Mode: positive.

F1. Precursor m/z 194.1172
# DOMINANT, >33%
135.044 [C8H7O2+ loss of C3H9N]	194.118 [C11H16NO2+ precursor]
# MINOR, <8%
93.070	95.049	107.049 [C7H7O+ loss of C4H9NO]	107.085	109.959	121.101 [C9H13+ loss of C2H3NO2]	135.080	135.117	136.047	149.023	149.096	150.976	166.971	177.092	184.982
Assignment: Composition C11H16NO2+; not identified further. Retention 5.9 min.

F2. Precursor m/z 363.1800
# DOMINANT, >33%
363.179 [C20H27O6+ precursor]
# INTERMEDIATE, 8-33%
107.086 [C8H11+]	109.065 [C7H9O+]	123.080 [C8H11O+]	145.101 [C11H13+]	149.024 [C8H5O3+]	157.102 [C12H13+]	171.117 [C13H15+]	173.096 [C12H13O+]	197.096 [C14H13O+]	199.112 [C14H15O+]	211.148 [C16H19+]	225.128 [C16H17O+]	229.122 [C15H17O2+]	243.140	299.127 [C18H19O4+ loss of C2H8O2]	299.164 [C19H23O3+ loss of CH2O2 + H2O]	301.142	317.139 [C18H21O5+ loss of C2H6O]	317.174 [C19H25O4+ loss of CH2O2]	327.158 [C20H23O4+ loss of 2 H2O]	345.133	345.171 [C20H25O5+ loss of H2O]	346.168	347.149 [C19H23O6+ loss of CH4]
# MINOR, <8%
81.070 [C6H9+]	131.085 [C10H11+]	133.101 [C10H13+]	161.096 [C11H13O+]	169.100 [C13H13+]	183.116 [C14H15+]	203.106 [C13H15O2+]	211.112 [C15H15O+]	239.143 [C17H19O+]	257.153 [C17H21O2+]	318.172
Assignment: Composition C20H27O6+; not identified further. Retention 5.9 min.

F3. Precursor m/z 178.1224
# DOMINANT, >33%
119.049 [C8H7O+ loss of C3H9N]	178.123 [C11H16NO+ precursor]
# INTERMEDIATE, 8-33%
91.054 [C7H7+ loss of C4H9NO]
# MINOR, <8%
88.022	92.058	105.070 [C8H9+ loss of C3H7NO]	119.086	120.053	125.002	128.951	133.101	146.962
Assignment: Composition C11H16NO+; not identified further. Retention 6.0 min.

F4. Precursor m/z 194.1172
# DOMINANT, >33%
135.044 [C8H7O2+ loss of C3H9N]	194.118 [C11H16NO2+ precursor]
# MINOR, <8%
107.049 [C7H7O+ loss of C4H9NO]	107.086	135.080	136.048	149.060	149.096	150.976	166.971	170.973	177.091	184.982
Assignment: Composition C11H16NO2+; not identified further. Retention 6.0 min.

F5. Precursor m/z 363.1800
# DOMINANT, >33%
345.170 [C20H25O5+ loss of H2O]	363.180 [C20H27O6+ precursor]
# INTERMEDIATE, 8-33%
119.086 [C9H11+]	123.081 [C8H11O+]	149.024 [C8H5O3+]	159.081 [C11H11O+]	161.097 [C11H13O+]	171.118 [C13H15+]	225.128 [C16H17O+]	239.142 [C17H19O+]	243.138 [C16H19O2+]	299.163 [C19H23O3+ loss of CH2O2 + H2O]	301.143 [C18H21O4+ loss of C2H6O2]	303.232	317.175 [C19H25O4+ loss of CH2O2]	327.159 [C20H23O4+ loss of 2 H2O]	328.158	345.133	346.171	347.150 [C19H23O6+ loss of CH4]
# MINOR, <8%
107.086 [C8H11+]	121.065 [C8H9O+]	157.101 [C12H13+]	183.117 [C14H15+]	185.133 [C14H17+]	199.112 [C14H15O+]	211.111 [C15H15O+]	217.124	257.153 [C17H21O2+]	271.132 [C17H19O3+ loss of C3H8O3]	283.135	283.168	285.149 [C18H21O3+ loss of C2H6O3]	301.179 [C19H25O3+ loss of CH2O3]	317.138 [C18H21O5+ loss of C2H6O]	329.139 [C19H21O5+ loss of CH6O]
Assignment: Composition C20H27O6+; not identified further. Retention 6.0 min.

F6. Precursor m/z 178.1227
# DOMINANT, >33%
119.049 [C8H7O+ loss of C3H9N]	178.123 [C11H16NO+ precursor]
# INTERMEDIATE, 8-33%
91.054 [C7H7+ loss of C4H9NO]
# MINOR, <8%
88.022	119.086	120.053	125.002	128.951	133.101	146.961	161.096
Assignment: Composition C11H16NO+; not identified further. Retention 6.1 min.

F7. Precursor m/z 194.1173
# DOMINANT, >33%
135.044 [C8H7O2+ loss of C3H9N]	194.118 [C11H16NO2+ precursor]
# MINOR, <8%
107.049 [C7H7O+ loss of C4H9NO]	109.959	135.080	135.117	136.047	150.976	166.971	184.982
Assignment: Composition C11H16NO2+; not identified further. Retention 6.1 min.

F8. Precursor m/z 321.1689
# DOMINANT, >33%
303.159 [C18H23O4+ loss of H2O]	321.168 [C18H25O5+ precursor]
# INTERMEDIATE, 8-33%
81.070 [C6H9+]	107.085 [C8H11+]	119.086 [C9H11+]	121.101 [C9H13+]	133.102 [C10H13+]	145.102 [C11H13+]	150.091	151.075 [C9H11O2+]	157.101 [C12H13+]	161.096 [C11H13O+]	168.102	171.117 [C13H15+]	175.112 [C12H15O+]	185.096 [C13H13O+]	187.148 [C14H19+]	191.106 [C12H15O2+]	201.127 [C14H17O+]	215.144 [C15H19O+]	229.098	229.122 [C15H17O2+ loss of C3H8O3]	241.121	243.138 [C16H19O2+ loss of C2H6O3]	247.132	257.153 [C17H21O2+ loss of CH2O2 + H2O]	261.149 [C16H21O3+ loss of C2H4O2]	275.128 [C16H19O4+ loss of C2H6O]	275.165 [C17H23O3+ loss of CH2O2]	285.148 [C18H21O3+ loss of 2 H2O]	287.128 [C17H19O4+ loss of CH6O]	289.115	303.195	304.159
# MINOR, <8%
131.086 [C10H11+]	201.091 [C13H13O2+]
Assignment: Composition C18H25O5+; not identified further. Retention 6.1 min.

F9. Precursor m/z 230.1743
# DOMINANT, >33%
109.101 [C8H13+]	155.107 [C9H15O2+ loss of C3H9NO]	172.133 [C9H18NO2+ loss of C3H6O]	173.117 [C9H17O3+ loss of C3H7N]
# INTERMEDIATE, 8-33%
110.105	119.085 [C9H11+]	174.121
# MINOR, <8%
81.070	83.086 [C6H11+]	91.054	93.070	95.086 [C7H11+]	111.081 [C7H11O+]	137.096 [C9H13O+ loss of C3H11NO2]	154.123	156.110	185.133
Assignment: Composition C12H24NO3+; not identified further. Retention 6.1 min.

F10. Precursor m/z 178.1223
# DOMINANT, >33%
119.049 [C8H7O+ loss of C3H9N]	178.123 [C11H16NO+ precursor]
# INTERMEDIATE, 8-33%
91.054 [C7H7+ loss of C4H9NO]
# MINOR, <8%
88.021	92.057	94.065	97.008	105.070	120.052	125.003	128.951	133.101	137.096	151.075
Assignment: Composition C11H16NO+; not identified further. Retention 6.2 min.

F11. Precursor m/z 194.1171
# DOMINANT, >33%
135.044 [C8H7O2+ loss of C3H9N]	194.118 [C11H16NO2+ precursor]
# MINOR, <8%
107.049 [C7H7O+ loss of C4H9NO]	107.086	135.080	136.048	150.976	166.971	177.091	184.982
Assignment: Composition C11H16NO2+; not identified further. Retention 6.2 min.

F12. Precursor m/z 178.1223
# DOMINANT, >33%
119.049 [C8H7O+ loss of C3H9N]	178.123 [C11H16NO+ precursor]
# INTERMEDIATE, 8-33%
91.054 [C7H7+ loss of C4H9NO]
# MINOR, <8%
88.022	92.058	105.070	119.085	120.052	125.002	128.951	133.101	151.076	161.096
Assignment: Composition C11H16NO+; not identified further. Retention 6.3 min.

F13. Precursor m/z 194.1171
# DOMINANT, >33%
135.044 [C8H7O2+ loss of C3H9N]	194.118 [C11H16NO2+ precursor]
# MINOR, <8%
93.070	107.049 [C7H7O+ loss of C4H9NO]	107.086	109.959	135.080	135.116	136.048	149.096	150.976	166.971
Assignment: Composition C11H16NO2+; not identified further. Retention 6.3 min.

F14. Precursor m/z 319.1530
# DOMINANT, >33%
319.154 [C18H23O5+ precursor]
# INTERMEDIATE, 8-33%
107.086 [C8H11+]	109.065 [C7H9O+]	121.101 [C9H13+]	131.086 [C10H11+]	145.101 [C11H13+]	157.101 [C12H13+]	171.117 [C13H15+]	185.133 [C14H17+]	189.127 [C13H17O+]	231.138 [C15H19O2+ loss of C3H4O3]	241.123 [C16H17O2+ loss of C2H6O3]	255.139 [C17H19O2+ loss of CH2O2 + H2O]	269.128	273.148 [C17H21O3+ loss of CH2O2]	273.184	287.987	301.143 [C18H21O4+ loss of H2O]
# MINOR, <8%
81.070 [C6H9+]	95.086 [C7H11+]	119.086 [C9H11+]	123.081 [C8H11O+]	135.080 [C9H11O+]	143.085 [C11H11+]	147.117 [C11H15+]	149.096 [C10H13O+]	159.117 [C12H15+]	173.132 [C13H17+]	193.107 [C8H17O5+]	199.148 [C15H19+]	227.144 [C16H19O+ loss of C2H4O4]	243.161	255.175	274.146	283.170	302.142
Assignment: Composition C18H23O5+; not identified further. Retention 6.3 min.
Possible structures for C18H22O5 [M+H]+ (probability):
- Laurycolactone A, CC1=CC(=O)C2(C)C1CC(=O)C1(C)C3C(=O)OC(C3C)C(O)C21: 7%
- 3-hydroxy-5,17-dioxo-4,5-secoestra-2,10-diene-3-oic acid, CC12CCC3C(=CC=C(O)C(=O)O)C(=O)CCC3C1CCC2=O: 7%
- not listed: 86%

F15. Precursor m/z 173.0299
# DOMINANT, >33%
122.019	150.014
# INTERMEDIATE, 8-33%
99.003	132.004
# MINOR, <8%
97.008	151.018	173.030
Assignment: No annotation. Retention 6.3 min.

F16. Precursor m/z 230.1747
# DOMINANT, >33%
109.101 [C8H13+]	155.107 [C9H15O2+ loss of C3H9NO]	172.133 [C9H18NO2+ loss of C3H6O]	173.117 [C9H17O3+ loss of C3H7N]
# INTERMEDIATE, 8-33%
110.105	119.085 [C9H11+]	148.087	185.096	202.022
# MINOR, <8%
81.070 [C6H9+]	83.085 [C6H11+]	84.960	91.054 [C7H7+]	93.070 [C7H9+]	95.085 [C7H11+]	103.140	107.085 [C8H11+]	120.024	131.086 [C10H11+ loss of C2H13NO3]	143.086	145.101 [C11H13+ loss of CH11NO3]	149.083	171.117	174.121	185.133	207.972
Assignment: Composition C12H24NO3+; not identified further. Retention 6.3 min.

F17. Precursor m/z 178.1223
# DOMINANT, >33%
119.049 [C8H7O+ loss of C3H9N]	178.123 [C11H16NO+ precursor]
# INTERMEDIATE, 8-33%
91.054 [C7H7+ loss of C4H9NO]
# MINOR, <8%
88.022	92.058	97.101	105.070	120.053	125.002	127.007	128.951	130.010	133.101	143.018	146.961	151.075	161.096
Assignment: Composition C11H16NO+; not identified further. Retention 6.4 min.

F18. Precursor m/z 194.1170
# DOMINANT, >33%
135.044 [C8H7O2+ loss of C3H9N]	194.117 [C11H16NO2+ precursor]
# MINOR, <8%
107.049 [C7H7O+ loss of C4H9NO]	107.085	121.101	135.080	136.047	149.096	150.977	166.971	184.982
Assignment: Composition C11H16NO2+; not identified further. Retention 6.4 min.

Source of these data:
Source given for the study: environmental samples
Instrument: Q Exactive
Preparation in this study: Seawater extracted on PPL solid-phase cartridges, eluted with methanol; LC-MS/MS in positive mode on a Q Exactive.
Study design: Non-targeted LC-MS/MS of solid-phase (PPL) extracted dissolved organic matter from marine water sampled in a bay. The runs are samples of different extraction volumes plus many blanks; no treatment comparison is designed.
Sample: method: positive mode; extract: PPL solid-phase extraction; material: seawater dissolved organic matter
Title: Marine DOM Hawaii K-Bay Survey
